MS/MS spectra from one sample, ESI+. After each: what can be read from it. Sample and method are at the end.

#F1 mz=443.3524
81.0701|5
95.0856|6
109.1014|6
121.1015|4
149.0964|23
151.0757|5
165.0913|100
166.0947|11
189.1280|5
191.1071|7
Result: Ion formula C29H47O3+; adduct and structure open. Class: Prenol lipids. (p = 1.00). It comes off at 4.7 min.
Possible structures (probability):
  14% 13'-carboxy-alpha-tocopherol, Cc1c(C)c2c(c(C)c1O)CCC(C)(CCCC(C)CCCC(C)CCCC(C)C(=O)O)O2 as [M+H-H2O]+
  13% CC(C)=CCCC(C)=CCCC(C)=CCCC(C)(O)CCc1c(C)c(O)c(C)c(C)c1O as [M+H]+
  73% other
Peak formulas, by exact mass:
  m/z 191.1071 C12H15O2+
  m/z 189.1280 C13H17O+
  m/z 165.0913 C10H13O2+
  m/z 151.0757 C9H11O2+
  m/z 149.0964 C10H13O+
  m/z 121.1015 C9H13+
  m/z 109.1014 C8H13+
  m/z 95.0856 C7H11+
  m/z 81.0701 C6H9+

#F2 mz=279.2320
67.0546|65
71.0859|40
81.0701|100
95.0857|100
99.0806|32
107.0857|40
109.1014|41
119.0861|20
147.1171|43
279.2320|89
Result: Ion formula C18H31O2+; adduct and structure open. Class: Fatty Acyls. (p = 1.00). It comes off at 4.8 min.
Peak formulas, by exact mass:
  m/z 279.2320 C18H31O2+ (precursor)
  m/z 147.1171 C11H15+
  m/z 119.0861 C9H11+
  m/z 109.1014 C8H13+
  m/z 107.0857 C8H11+
  m/z 99.0806 C6H11O+
  m/z 95.0857 C7H11+
  m/z 81.0701 C6H9+
  m/z 71.0859 C5H11+
  m/z 67.0546 C5H7+

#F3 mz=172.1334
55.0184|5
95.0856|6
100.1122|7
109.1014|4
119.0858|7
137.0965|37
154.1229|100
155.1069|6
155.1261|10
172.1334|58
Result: C9H17NO2, seen as [M+H]+. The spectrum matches gabapentin, NCC1(CC(=O)O)CCCCC1 (MSI level 2). Belongs to Organic acids and derivatives / Carboxylic acids and derivatives. It comes off at 4.8 min.
Peak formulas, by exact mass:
  m/z 172.1334 C9H18NO2+ (precursor)
  m/z 155.1069 C9H15O2+
  m/z 154.1229 C9H16NO+
  m/z 137.0965 C9H13O+
  m/z 119.0858 C9H11+
  m/z 109.1014 C8H13+
  m/z 95.0856 C7H11+
  m/z 55.0184 C3H3O+

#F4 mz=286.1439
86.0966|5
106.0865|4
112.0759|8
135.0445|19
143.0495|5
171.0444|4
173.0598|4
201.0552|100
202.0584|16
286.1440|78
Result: C17H19NO3, [M+H]+: Piperine or an isomer (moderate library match). O=C(C=CC=Cc1ccc2c(c1)OCO2)N1CCCCC1. Class: Alkaloids and derivatives. It comes off at 4.8 min.
Peak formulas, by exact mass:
  m/z 286.1440 C17H20NO3+ (precursor)
  m/z 201.0552 C12H9O3+
  m/z 173.0598 C11H9O2+
  m/z 171.0444 C11H7O2+
  m/z 143.0495 C10H7O+
  m/z 135.0445 C8H7O2+
  m/z 112.0759 C6H10NO+
  m/z 86.0966 C5H12N+

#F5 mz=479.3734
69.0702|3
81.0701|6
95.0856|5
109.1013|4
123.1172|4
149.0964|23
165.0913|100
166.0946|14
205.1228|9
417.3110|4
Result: Likely formula C29H50O5 ([M+H]+, ion C29H51O5+). Class: Prenol lipids. (p = 0.95). It comes off at 4.8 min.
Possible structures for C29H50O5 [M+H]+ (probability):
  30% Cc1c(C)c2c(c(C)c1O)CCC(C)(CCCC(C)CCCC(C)(O)CCC(O)C(C)(C)O)O2
  12% Cc1c(C)c2c(c(C)c1O)CCC(C)(CCCC(CO)CCCC(CO)CCCC(C)CO)O2
  6% CCC(O)C(O)CCC(C)(O)CCCC(C)CCCC1(C)CCc2c(C)c(O)c(C)c(C)c2O1
  52% other
Peak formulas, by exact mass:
  m/z 205.1228 C13H17O2+
  m/z 165.0913 C10H13O2+
  m/z 149.0964 C10H13O+
  m/z 109.1013 C8H13+
  m/z 95.0856 C7H11+
  m/z 81.0701 C6H9+

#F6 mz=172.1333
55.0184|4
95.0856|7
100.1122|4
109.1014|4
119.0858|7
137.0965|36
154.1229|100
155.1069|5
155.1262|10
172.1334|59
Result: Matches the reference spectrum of gabapentin. Formula C9H17NO2, ion [M+H]+, structure NCC1(CC(=O)O)CCCCC1. Isomers are not excluded. Class: Carboxylic acids and derivatives. It comes off at 5.0 min.
Peak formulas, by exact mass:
  m/z 172.1334 C9H18NO2+ (precursor)
  m/z 155.1069 C9H15O2+
  m/z 154.1229 C9H16NO+
  m/z 137.0965 C9H13O+
  m/z 119.0858 C9H11+
  m/z 109.1014 C8H13+
  m/z 95.0856 C7H11+
  m/z 55.0184 C3H3O+

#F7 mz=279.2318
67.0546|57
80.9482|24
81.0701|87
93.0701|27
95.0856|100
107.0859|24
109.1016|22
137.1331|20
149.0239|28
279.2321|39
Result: Ion formula C18H31O2+; adduct and structure open. Class: Fatty Acyls. (p = 1.00). It comes off at 5.1 min.
Peak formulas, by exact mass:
  m/z 279.2321 C18H31O2+ (precursor)
  m/z 137.1331 C10H17+
  m/z 109.1016 C8H13+
  m/z 107.0859 C8H11+
  m/z 95.0856 C7H11+
  m/z 93.0701 C7H9+
  m/z 81.0701 C6H9+
  m/z 67.0546 C5H7+

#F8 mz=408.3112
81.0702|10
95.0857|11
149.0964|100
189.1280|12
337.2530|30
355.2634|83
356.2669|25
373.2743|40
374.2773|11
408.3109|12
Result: Likely formula C24H38O4 ([M+NH4]+, ion C24H42NO4+). Class: Steroids and steroid derivatives. (p = 0.94). It comes off at 5.1 min.
Possible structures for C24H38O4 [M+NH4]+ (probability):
  23% 3a,7k-chenodeoxy-cholic-acid, CC(CCC(=O)O)C1CCC2C3C(=O)CC4CC(O)CCC4(C)C3CCC12C
  10% CC(CCC(=O)O)C1CCC2C3CC(=O)C4CC(O)CCC4(C)C3CCC12C
  9% Apocholic acid, CC(CCC(=O)O)C1CCC2=C3CCC4CC(O)CCC4(C)C3CC(O)C21C
  58% other
Peak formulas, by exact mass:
  m/z 408.3109 C24H42NO4+ (precursor)
  m/z 373.2743 C24H37O3+
  m/z 355.2634 C24H35O2+
  m/z 337.2530 C24H33O+
  m/z 189.1280 C13H17O+
  m/z 149.0964 C10H13O+
  m/z 95.0857 C7H11+
  m/z 81.0702 C6H9+

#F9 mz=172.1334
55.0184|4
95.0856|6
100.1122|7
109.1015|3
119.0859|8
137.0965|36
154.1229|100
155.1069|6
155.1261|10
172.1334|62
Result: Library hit: gabapentin; C9H17NO2; [M+H]+; O=C(O)CC1(CN)CCCCC1. Stereochemistry is not determined. Belongs to Organic acids and derivatives / Carboxylic acids and derivatives. It comes off at 5.1 min.
Peak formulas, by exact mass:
  m/z 172.1334 C9H18NO2+ (precursor)
  m/z 155.1069 C9H15O2+
  m/z 154.1229 C9H16NO+
  m/z 137.0965 C9H13O+
  m/z 119.0859 C9H11+
  m/z 109.1015 C8H13+
  m/z 95.0856 C7H11+
  m/z 55.0184 C3H3O+

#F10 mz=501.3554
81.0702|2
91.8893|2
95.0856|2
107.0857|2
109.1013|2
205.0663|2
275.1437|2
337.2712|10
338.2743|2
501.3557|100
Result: Likely formula C29H50O5 ([M+Na]+, ion C29H50NaO5+). Class: Prenol lipids. This ion alone may not settle the call. (p = 0.92). It comes off at 5.2 min.
Peak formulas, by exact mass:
  m/z 501.3557 C29H50NaO5+ (precursor)
  m/z 337.2712 C19H38NaO3+
  m/z 109.1013 C8H13+
  m/z 107.0857 C8H11+
  m/z 95.0856 C7H11+
  m/z 81.0702 C6H9+

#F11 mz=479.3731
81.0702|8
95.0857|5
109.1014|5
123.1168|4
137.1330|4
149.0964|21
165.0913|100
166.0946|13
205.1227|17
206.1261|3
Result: Ion formula C29H51O5+; adduct and structure open. Class: Prenol lipids. (p = 0.99). It comes off at 5.2 min.
Peak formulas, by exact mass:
  m/z 205.1227 C13H17O2+
  m/z 165.0913 C10H13O2+
  m/z 149.0964 C10H13O+
  m/z 109.1014 C8H13+
  m/z 95.0857 C7H11+
  m/z 81.0702 C6H9+

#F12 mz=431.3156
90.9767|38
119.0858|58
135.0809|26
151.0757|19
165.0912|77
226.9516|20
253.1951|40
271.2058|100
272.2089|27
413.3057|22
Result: Ion formula C27H43O4+; adduct and structure open. (p = 0.97). It comes off at 5.3 min.
Peak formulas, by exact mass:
  m/z 413.3057 C27H41O3+
  m/z 271.2058 C19H27O+
  m/z 253.1951 C19H25+
  m/z 165.0912 C10H13O2+
  m/z 151.0757 C9H11O2+
  m/z 135.0809 C9H11O+
  m/z 119.0858 C9H11+

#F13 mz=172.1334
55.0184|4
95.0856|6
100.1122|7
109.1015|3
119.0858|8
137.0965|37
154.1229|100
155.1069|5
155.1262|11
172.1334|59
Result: gabapentin, C9H17NO2, [M+H]+, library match (level 2). SMILES NCC1(CC(=O)O)CCCCC1 Stereochemistry is not determined. Belongs to Organic acids and derivatives / Carboxylic acids and derivatives. It comes off at 5.3 min.
Peak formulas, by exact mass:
  m/z 172.1334 C9H18NO2+ (precursor)
  m/z 155.1069 C9H15O2+
  m/z 154.1229 C9H16NO+
  m/z 137.0965 C9H13O+
  m/z 119.0858 C9H11+
  m/z 109.1015 C8H13+
  m/z 95.0856 C7H11+
  m/z 55.0184 C3H3O+

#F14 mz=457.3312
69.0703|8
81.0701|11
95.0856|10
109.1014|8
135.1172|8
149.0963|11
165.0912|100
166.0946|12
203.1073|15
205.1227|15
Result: Ion formula C29H45O4+; adduct and structure open. Class: Prenol lipids. (p = 1.00). It comes off at 5.4 min.
Peak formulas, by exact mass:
  m/z 205.1227 C13H17O2+
  m/z 203.1073 C13H15O2+
  m/z 165.0912 C10H13O2+
  m/z 149.0963 C10H13O+
  m/z 135.1172 C10H15+
  m/z 109.1014 C8H13+
  m/z 95.0856 C7H11+
  m/z 81.0701 C6H9+
  m/z 69.0703 C5H9+

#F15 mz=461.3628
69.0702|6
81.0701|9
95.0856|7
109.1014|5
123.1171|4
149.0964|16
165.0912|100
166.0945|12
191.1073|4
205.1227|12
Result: Ion formula C29H49O4+; adduct and structure open. Class: Prenol lipids. (p = 0.97). It comes off at 5.4 min.
Peak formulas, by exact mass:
  m/z 205.1227 C13H17O2+
  m/z 165.0912 C10H13O2+
  m/z 149.0964 C10H13O+
  m/z 109.1014 C8H13+
  m/z 95.0856 C7H11+
  m/z 81.0701 C6H9+
  m/z 69.0702 C5H9+

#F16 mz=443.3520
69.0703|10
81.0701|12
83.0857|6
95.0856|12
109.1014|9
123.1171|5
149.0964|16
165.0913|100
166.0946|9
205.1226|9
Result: Ion formula C29H47O3+; adduct and structure open. Class: Prenol lipids. (p = 1.00). It comes off at 5.4 min.
Peak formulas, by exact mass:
  m/z 205.1226 C13H17O2+
  m/z 165.0913 C10H13O2+
  m/z 149.0964 C10H13O+
  m/z 123.1171 C9H15+
  m/z 109.1014 C8H13+
  m/z 95.0856 C7H11+
  m/z 83.0857 C6H11+
  m/z 81.0701 C6H9+
  m/z 69.0703 C5H9+

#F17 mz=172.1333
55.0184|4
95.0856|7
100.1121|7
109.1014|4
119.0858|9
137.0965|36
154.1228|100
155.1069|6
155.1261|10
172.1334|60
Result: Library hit: gabapentin; C9H17NO2; [M+H]+; NCC1(CC(=O)O)CCCCC1. Stereochemistry is not determined. Compound class: Carboxylic acids and derivatives. It comes off at 5.5 min.
Peak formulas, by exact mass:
  m/z 172.1334 C9H18NO2+ (precursor)
  m/z 155.1069 C9H15O2+
  m/z 154.1228 C9H16NO+
  m/z 137.0965 C9H13O+
  m/z 119.0858 C9H11+
  m/z 109.1014 C8H13+
  m/z 95.0856 C7H11+
  m/z 55.0184 C3H3O+

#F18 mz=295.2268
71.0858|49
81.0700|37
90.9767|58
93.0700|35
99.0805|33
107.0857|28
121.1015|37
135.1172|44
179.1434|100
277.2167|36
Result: Likely formula C18H30O3 ([M+H]+, ion C18H31O3+). (p = 0.81). It comes off at 5.5 min.
Peak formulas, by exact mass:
  m/z 277.2167 C18H29O2+
  m/z 179.1434 C12H19O+
  m/z 135.1172 C10H15+
  m/z 121.1015 C9H13+
  m/z 107.0857 C8H11+
  m/z 99.0805 C6H11O+
  m/z 93.0700 C7H9+
  m/z 81.0700 C6H9+
  m/z 71.0858 C5H11+

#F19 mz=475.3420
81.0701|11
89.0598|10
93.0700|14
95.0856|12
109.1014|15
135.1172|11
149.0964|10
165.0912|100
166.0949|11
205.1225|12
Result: Ion formula C29H47O5+; adduct and structure open. Class: Prenol lipids. (p = 0.96). It comes off at 5.6 min.
Peak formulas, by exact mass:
  m/z 205.1225 C13H17O2+
  m/z 165.0912 C10H13O2+
  m/z 149.0964 C10H13O+
  m/z 135.1172 C10H15+
  m/z 109.1014 C8H13+
  m/z 95.0856 C7H11+
  m/z 93.0700 C7H9+
  m/z 81.0701 C6H9+

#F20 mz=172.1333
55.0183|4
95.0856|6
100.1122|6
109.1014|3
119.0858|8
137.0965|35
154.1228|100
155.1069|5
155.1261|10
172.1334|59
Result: C9H17NO2, seen as [M+H]+. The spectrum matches gabapentin, C1CCCCC1(CN)CC(=O)O (MSI level 2). Belongs to Organic acids and derivatives / Carboxylic acids and derivatives. It comes off at 5.7 min.
Peak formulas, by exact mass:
  m/z 172.1334 C9H18NO2+ (precursor)
  m/z 155.1069 C9H15O2+
  m/z 154.1228 C9H16NO+
  m/z 137.0965 C9H13O+
  m/z 119.0858 C9H11+
  m/z 109.1014 C8H13+
  m/z 95.0856 C7H11+
  m/z 55.0183 C3H3O+

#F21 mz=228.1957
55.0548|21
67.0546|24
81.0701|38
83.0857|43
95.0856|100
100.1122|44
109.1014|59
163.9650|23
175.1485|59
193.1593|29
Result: Ion formula C13H26NO2+; adduct and structure open. (p = 1.00). It comes off at 5.7 min.
Peak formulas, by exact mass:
  m/z 193.1593 C13H21O+
  m/z 175.1485 C13H19+
  m/z 109.1014 C8H13+
  m/z 100.1122 C6H14N+
  m/z 95.0856 C7H11+
  m/z 83.0857 C6H11+
  m/z 81.0701 C6H9+
  m/z 67.0546 C5H7+
  m/z 55.0548 C4H7+

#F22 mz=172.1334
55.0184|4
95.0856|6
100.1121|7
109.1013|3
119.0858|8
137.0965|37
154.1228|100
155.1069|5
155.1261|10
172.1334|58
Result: Level 2: gabapentin | C9H17NO2 | [M+H]+ | NCC1(CC(=O)O)CCCCC1. Class: Organic acids and derivatives / Carboxylic acids and derivatives. It comes off at 5.8 min.
Peak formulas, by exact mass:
  m/z 172.1334 C9H18NO2+ (precursor)
  m/z 155.1069 C9H15O2+
  m/z 154.1228 C9H16NO+
  m/z 137.0965 C9H13O+
  m/z 119.0858 C9H11+
  m/z 109.1013 C8H13+
  m/z 95.0856 C7H11+
  m/z 55.0184 C3H3O+

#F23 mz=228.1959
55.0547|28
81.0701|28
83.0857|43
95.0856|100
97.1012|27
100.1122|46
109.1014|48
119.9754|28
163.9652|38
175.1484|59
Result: Ion formula C13H26NO2+; adduct and structure open. (p = 1.00). It comes off at 5.9 min.
Peak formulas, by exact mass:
  m/z 175.1484 C13H19+
  m/z 109.1014 C8H13+
  m/z 100.1122 C6H14N+
  m/z 97.1012 C7H13+
  m/z 95.0856 C7H11+
  m/z 83.0857 C6H11+
  m/z 81.0701 C6H9+
  m/z 55.0547 C4H7+

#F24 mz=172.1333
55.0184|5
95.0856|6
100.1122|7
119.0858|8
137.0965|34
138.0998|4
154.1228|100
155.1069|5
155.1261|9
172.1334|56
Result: [M+H]+, C9H17NO2, NCC1(CC(=O)O)CCCCC1, gabapentin [level 2]. Compound class: Organic acids and derivatives > Carboxylic acids and derivatives. It comes off at 6.0 min.
Peak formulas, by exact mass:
  m/z 172.1334 C9H18NO2+ (precursor)
  m/z 155.1069 C9H15O2+
  m/z 154.1228 C9H16NO+
  m/z 137.0965 C9H13O+
  m/z 119.0858 C9H11+
  m/z 95.0856 C7H11+
  m/z 55.0184 C3H3O+

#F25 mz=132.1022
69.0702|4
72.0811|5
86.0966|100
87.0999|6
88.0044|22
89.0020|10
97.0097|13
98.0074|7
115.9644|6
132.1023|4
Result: Likely formula C6H13NO2 ([M+H]+, ion C6H14NO2+). Class: Carboxylic acids and derivatives. (p = 1.00). It comes off at 6.0 min.
Possible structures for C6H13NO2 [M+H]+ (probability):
  13% Leucine, CC(C)CC(N)C(=O)O
  6% Isoleucine, CCC(C)C(N)C(=O)O
  4% Norleucine, CCCCC(N)C(=O)O
  77% other
Peak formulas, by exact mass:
  m/z 132.1023 C6H14NO2+ (precursor)
  m/z 86.0966 C5H12N+
  m/z 72.0811 C4H10N+

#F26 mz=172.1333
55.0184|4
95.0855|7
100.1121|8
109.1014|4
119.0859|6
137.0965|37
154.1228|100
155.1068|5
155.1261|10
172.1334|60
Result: gabapentin, C9H17NO2, [M+H]+, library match (level 2). SMILES NCC1(CC(=O)O)CCCCC1. Class: Organic acids and derivatives / Carboxylic acids and derivatives. It comes off at 6.2 min.
Peak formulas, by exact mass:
  m/z 172.1334 C9H18NO2+ (precursor)
  m/z 155.1068 C9H15O2+
  m/z 154.1228 C9H16NO+
  m/z 137.0965 C9H13O+
  m/z 119.0859 C9H11+
  m/z 109.1014 C8H13+
  m/z 95.0855 C7H11+
  m/z 55.0184 C3H3O+

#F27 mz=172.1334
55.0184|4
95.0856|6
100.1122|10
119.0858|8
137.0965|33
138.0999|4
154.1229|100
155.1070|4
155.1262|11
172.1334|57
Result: Neutral formula C9H17NO2 ([M+H]+); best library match gabapentin, SMILES NCC1(CC(=O)O)CCCCC1. (Organic acids and derivatives / Carboxylic acids and derivatives). It comes off at 6.4 min.
Peak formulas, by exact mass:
  m/z 172.1334 C9H18NO2+ (precursor)
  m/z 155.1070 C9H15O2+
  m/z 154.1229 C9H16NO+
  m/z 137.0965 C9H13O+
  m/z 119.0858 C9H11+
  m/z 95.0856 C7H11+
  m/z 55.0184 C3H3O+

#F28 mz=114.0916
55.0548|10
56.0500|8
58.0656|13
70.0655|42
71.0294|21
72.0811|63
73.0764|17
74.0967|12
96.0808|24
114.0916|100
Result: Ion formula C6H12NO+; adduct and structure open. (p = 1.00). It comes off at 6.4 min.
Peak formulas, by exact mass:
  m/z 114.0916 C6H12NO+ (precursor)
  m/z 96.0808 C6H10N+
  m/z 72.0811 C4H10N+
  m/z 70.0655 C4H8N+
  m/z 58.0656 C3H8N+
  m/z 56.0500 C3H6N+
  m/z 55.0548 C4H7+

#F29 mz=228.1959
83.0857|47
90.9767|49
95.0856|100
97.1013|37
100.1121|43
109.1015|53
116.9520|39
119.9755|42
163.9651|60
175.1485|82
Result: Ion formula C13H26NO2+; adduct and structure open. (p = 0.99). It comes off at 6.5 min.
Peak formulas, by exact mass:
  m/z 175.1485 C13H19+
  m/z 109.1015 C8H13+
  m/z 100.1121 C6H14N+
  m/z 97.1013 C7H13+
  m/z 95.0856 C7H11+
  m/z 83.0857 C6H11+

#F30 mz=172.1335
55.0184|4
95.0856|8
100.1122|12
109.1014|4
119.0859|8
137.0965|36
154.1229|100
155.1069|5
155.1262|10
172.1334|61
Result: C9H17NO2, seen as [M+H]+. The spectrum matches gabapentin, NCC1(CC(=O)O)CCCCC1 (MSI level 2). Regioisomers cannot be ruled out by MS2. Belongs to Organic acids and derivatives / Carboxylic acids and derivatives. It comes off at 6.6 min.
Peak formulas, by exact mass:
  m/z 172.1334 C9H18NO2+ (precursor)
  m/z 155.1069 C9H15O2+
  m/z 154.1229 C9H16NO+
  m/z 137.0965 C9H13O+
  m/z 119.0859 C9H11+
  m/z 109.1014 C8H13+
  m/z 95.0856 C7H11+
  m/z 55.0184 C3H3O+

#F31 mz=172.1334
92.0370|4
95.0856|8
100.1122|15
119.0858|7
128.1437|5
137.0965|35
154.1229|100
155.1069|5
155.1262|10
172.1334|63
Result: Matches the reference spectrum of gabapentin. Formula C9H17NO2, ion [M+H]+, structure NCC1(CC(=O)O)CCCCC1. Isomers are not excluded. Compound class: Organic acids and derivatives > Carboxylic acids and derivatives. It comes off at 6.7 min.
Peak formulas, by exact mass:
  m/z 172.1334 C9H18NO2+ (precursor)
  m/z 155.1069 C9H15O2+
  m/z 154.1229 C9H16NO+
  m/z 137.0965 C9H13O+
  m/z 119.0858 C9H11+
  m/z 95.0856 C7H11+

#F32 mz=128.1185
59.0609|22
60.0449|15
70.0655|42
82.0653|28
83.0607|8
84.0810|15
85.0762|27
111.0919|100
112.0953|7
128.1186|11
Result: Ion formula C6H14N3+; adduct and structure open. (p = 1.00). It comes off at 6.8 min.
Possible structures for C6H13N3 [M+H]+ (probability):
  10% 2-(2-methyl-4,5-dihydroimidazol-1-yl)ethanamine, CC1=NCCN1CCN
  90% other
Peak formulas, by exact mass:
  m/z 128.1186 C6H14N3+ (precursor)
  m/z 111.0919 C6H11N2+
  m/z 85.0762 C4H9N2+
  m/z 84.0810 C5H10N+
  m/z 83.0607 C4H7N2+
  m/z 82.0653 C5H8N+
  m/z 70.0655 C4H8N+
  m/z 59.0609 C2H7N2+

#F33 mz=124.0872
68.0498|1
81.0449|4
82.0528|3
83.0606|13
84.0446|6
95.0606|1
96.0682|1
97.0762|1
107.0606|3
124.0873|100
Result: Ion formula C6H10N3+; adduct and structure open. (p = 1.00). It comes off at 6.8 min.
Peak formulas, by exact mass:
  m/z 124.0873 C6H10N3+ (precursor)
  m/z 107.0606 C6H7N2+
  m/z 97.0762 C5H9N2+
  m/z 95.0606 C5H7N2+
  m/z 83.0606 C4H7N2+
  m/z 81.0449 C4H5N2+
  m/z 68.0498 C4H6N+

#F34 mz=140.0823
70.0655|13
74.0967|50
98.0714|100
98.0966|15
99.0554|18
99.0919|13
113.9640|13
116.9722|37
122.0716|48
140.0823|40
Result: Likely formula C6H9N3O ([M+H]+, ion C6H10N3O+). (p = 0.91). It comes off at 6.9 min.
Peak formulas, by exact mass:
  m/z 140.0823 C6H10N3O+ (precursor)
  m/z 122.0716 C6H8N3+
  m/z 99.0554 C4H7N2O+
  m/z 98.0714 C4H8N3+
  m/z 70.0655 C4H8N+

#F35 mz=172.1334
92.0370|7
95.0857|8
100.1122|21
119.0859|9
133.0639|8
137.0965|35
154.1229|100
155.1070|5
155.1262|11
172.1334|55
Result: C9H17NO2, [M+H]+: gabapentin or an isomer (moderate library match). NCC1(CC(=O)O)CCCCC1. Class: Organic acids and derivatives / Carboxylic acids and derivatives. It comes off at 6.9 min.
Peak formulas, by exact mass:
  m/z 172.1334 C9H18NO2+ (precursor)
  m/z 155.1070 C9H15O2+
  m/z 154.1229 C9H16NO+
  m/z 137.0965 C9H13O+
  m/z 119.0859 C9H11+
  m/z 95.0857 C7H11+

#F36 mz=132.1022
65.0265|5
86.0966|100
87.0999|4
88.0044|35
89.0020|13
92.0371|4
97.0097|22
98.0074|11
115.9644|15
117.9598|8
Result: Likely formula C6H13NO2 ([M+H]+, ion C6H14NO2+). Class: Carboxylic acids and derivatives. (p = 0.97). It comes off at 6.9 min.
Possible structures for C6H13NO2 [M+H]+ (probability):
  13% Leucine, CC(C)CC(N)C(=O)O
  6% Isoleucine, CCC(C)C(N)C(=O)O
  4% Norleucine, CCCCC(N)C(=O)O
  77% other
Peak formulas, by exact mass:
  m/z 86.0966 C5H12N+

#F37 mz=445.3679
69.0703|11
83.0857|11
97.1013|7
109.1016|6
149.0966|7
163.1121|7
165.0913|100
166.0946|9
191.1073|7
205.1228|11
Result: Ion formula C29H49O3+; adduct and structure open. Class: Prenol lipids. (p = 1.00). It comes off at 6.9 min.
Peak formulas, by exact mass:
  m/z 205.1228 C13H17O2+
  m/z 191.1073 C12H15O2+
  m/z 165.0913 C10H13O2+
  m/z 163.1121 C11H15O+
  m/z 149.0966 C10H13O+
  m/z 109.1016 C8H13+
  m/z 97.1013 C7H13+
  m/z 83.0857 C6H11+
  m/z 69.0703 C5H9+

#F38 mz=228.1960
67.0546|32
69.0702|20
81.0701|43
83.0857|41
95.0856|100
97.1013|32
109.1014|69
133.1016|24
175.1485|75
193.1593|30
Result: Ion formula C13H26NO2+; adduct and structure open. Class: Fatty Acyls. (p = 1.00). It comes off at 6.9 min.
Peak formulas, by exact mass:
  m/z 193.1593 C13H21O+
  m/z 175.1485 C13H19+
  m/z 133.1016 C10H13+
  m/z 109.1014 C8H13+
  m/z 97.1013 C7H13+
  m/z 95.0856 C7H11+
  m/z 83.0857 C6H11+
  m/z 81.0701 C6H9+
  m/z 69.0702 C5H9+
  m/z 67.0546 C5H7+

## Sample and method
Source: Homo sapiens
Instrument: Q Exactive
Preparation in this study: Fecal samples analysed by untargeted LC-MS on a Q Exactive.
Clinical group: inflammatory bowel disease
Material: feces
Data set: IBD Stool Samples Metabolomics
Tags: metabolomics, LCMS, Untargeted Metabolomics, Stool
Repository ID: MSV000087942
